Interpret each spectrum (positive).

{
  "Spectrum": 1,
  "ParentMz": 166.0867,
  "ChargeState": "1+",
  "peakList": [[91.055, 7.4, "C7H7+ benzyl/tropylium"], [93.070, 4.8, "C7H9+ (piece *Cc1ccccc1)"], [102.046, 5.5], [103.054, 90.6, "C8H7+ loss of CH5NO2"], [104.060, 5.4], [107.049, 4.5, "C7H7O+ loss of C2H5NO"], [118.065, 10.5, "C8H8N+ loss of CH4O2"], [119.069, 3.3], [120.080, 100.0, "C8H10N+ phenylalanine immonium"], [121.083, 14.3]]
}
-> Level 2: Phenylalanine | C9H11NO2 | [M+H]+ | NC(Cc1ccccc1)C(=O)O. Compound class: Organic acids and derivatives / Carboxylic acids and derivatives. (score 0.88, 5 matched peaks). Eluted at 33 s.

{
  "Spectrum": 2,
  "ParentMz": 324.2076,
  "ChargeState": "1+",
  "peakList": [[136.076, 5.3, "C8H10NO+"], [160.111, 4.2, "C11H14N+"], [236.081, 3.2], [266.133, 2.6], [280.145, 40.2, "C17H18N3O+ loss of C3H8"], [281.149, 13.5], [294.162, 5.8, "C18H20N3O+ loss of C2H6"], [324.207, 100.0, "C20H26N3O+ precursor"]]
}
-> Best ion formula, uncertain: C20H26N3O+. Eluted at 324 s.
Structure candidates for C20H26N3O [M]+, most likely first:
  oxazine-1, CCN(CC)c1ccc2nc3ccc(N(CC)CC)cc3[o+]c2c1 0.30
  none of these 0.70

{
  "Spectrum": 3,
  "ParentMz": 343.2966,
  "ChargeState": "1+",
  "peakList": [[103.055, 1.0], [109.101, 1.4], [137.016, 1.8], [165.070, 1.1], [179.085, 3.1], [180.093, 2.9], [183.174, 5.1, "C12H23O+"], [215.062, 10.6], [216.066, 1.7], [217.060, 2.3], [240.233, 100.0, "C15H30NO+"], [241.235, 12.7], [242.238, 1.6]]
}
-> Ion formula C19H39N2O3+; adduct and structure open. Likely class: Carboxylic acids and derivatives. Eluted at 353 s.

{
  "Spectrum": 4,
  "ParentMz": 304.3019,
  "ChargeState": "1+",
  "peakList": [[91.055, 30.1, "C7H7+"], [92.058, 2.9], [212.236, 100.0, "C14H30N+ loss of C7H8"], [213.240, 14.5], [214.242, 2.6], [304.299, 80.7, "C21H38N+ precursor"]]
}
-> [M]+ of C21H38N: Benzododecinium, CCCCCCCCCCCC[N+](C)(C)Cc1ccccc1, or an isomer much like it. Likely class: Benzene and substituted derivatives. Eluted at 446 s.
Structure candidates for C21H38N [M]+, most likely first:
  Benzododecinium, CCCCCCCCCCCC[N+](C)(C)Cc1ccccc1 0.97
  none of these 0.03

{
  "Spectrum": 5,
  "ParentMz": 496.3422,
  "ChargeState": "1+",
  "peakList": [[104.108, 19.5, "C5H14NO+"], [125.000, 10.3, "C2H6O4P+"], [162.981, 3.1], [166.059, 3.0], [184.073, 100.0, "C5H15NO4P+"], [185.075, 6.9], [186.073, 3.1], [227.195, 4.5], [258.105, 3.8], [313.274, 4.2, "C19H37O3+"], [478.328, 5.7, "C24H49NO6P+ loss of H2O"], [479.335, 2.9], [496.341, 19.7, "C24H51NO7P+ precursor"]]
}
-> Lipid: LPC 16:0 (C24H50NO7P, [M+H]+). Eluted at 452 s.

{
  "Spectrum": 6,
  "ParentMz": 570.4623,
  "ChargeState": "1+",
  "peakList": [[111.115, 5.1], [113.132, 9.3, "C8H17+"], [117.091, 4.9, "C6H13O2+"], [127.145, 4.3], [133.086, 100.0, "C6H13O3+"], [134.089, 10.0], [135.098, 4.2], [175.103, 5.3], [177.112, 99.1, "C8H17O4+"], [178.114, 7.1], [183.210, 33.1, "C13H27+"], [184.208, 4.3], [195.122, 6.2, "C8H19O5+"], [221.138, 14.7, "C10H21O5+"], [227.235, 6.2, "C15H31O+"], [239.151, 5.3, "C10H23O6+"], [265.163, 9.2, "C12H25O6+"], [271.262, 13.0, "C17H35O2+"], [283.176, 6.1, "C12H27O7+"], [309.192, 7.3, "C14H29O7+"], [310.204, 4.9, "C17H28NO4+"], [315.288, 10.1], [316.295, 5.1], [327.197, 11.6, "C14H31O8+"], [367.189, 5.8], [371.227, 38.0, "C16H35O9+"], [372.231, 9.8], [465.381, 6.7, "C25H53O7+"], [509.401, 5.1, "C27H57O8+ loss of C2H7NO"], [553.432, 38.1, "C29H61O9+ loss of NH3"], [554.435, 6.5], [570.458, 7.0, "C29H64NO9+ precursor"]]
}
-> Ion C29H64NO9+, likely [M+NH4]+ of C29H60O9; structure open. Likely class: Organooxygen compounds. Eluted at 533 s.
Structure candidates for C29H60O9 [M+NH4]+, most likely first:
  CCCCCCCCCCCCCOCCOCCOCCOCCOCCOCCOCCOCCO 0.33
  CC(C)CCCCCCCCCCOCCOCCOCCOCCOCCOCCOCCOCCO 0.07
  none of these 0.60

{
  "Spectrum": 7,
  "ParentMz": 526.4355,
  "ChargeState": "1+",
  "peakList": [[111.119, 5.7], [113.132, 4.3, "C8H17+"], [117.088, 5.8], [133.085, 100.0], [134.088, 11.2], [177.112, 70.1], [178.117, 9.2], [181.191, 3.7], [183.211, 33.8, "C13H27+"], [184.211, 6.0], [195.120, 9.3, "C8H19O5+"], [221.137, 14.9], [222.142, 4.1], [227.237, 3.9], [239.148, 14.7, "C10H23O6+"], [271.262, 11.9, "C17H35O2+"], [274.178, 4.2], [283.177, 10.5, "C12H27O7+"], [284.176, 3.9], [315.285, 11.4], [327.202, 54.6, "C14H31O8+"], [328.201, 9.8], [465.385, 5.9], [509.402, 20.9, "C27H57O8+ loss of NH3"], [510.406, 9.5], [511.407, 4.2], [526.429, 4.3, "C27H60NO8+ precursor"]]
}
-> Ion C27H60NO8+, likely [M+NH4]+ of C27H56O8; structure open. Likely class: Organooxygen compounds. Eluted at 535 s.
Structure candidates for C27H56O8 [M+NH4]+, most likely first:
  CCCCCCCCCCCCCOCCOCCOCCOCCOCCOCCOCCO 0.17
  CCCCCCCCCCCC(C)OCCOCCOCCOCCOCCOCCOCCO (in silico) 0.09
  none of these 0.74

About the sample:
Study organism: Homo sapiens
Instrument: maXis
Sample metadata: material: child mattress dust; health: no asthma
Study: Mattress Dust
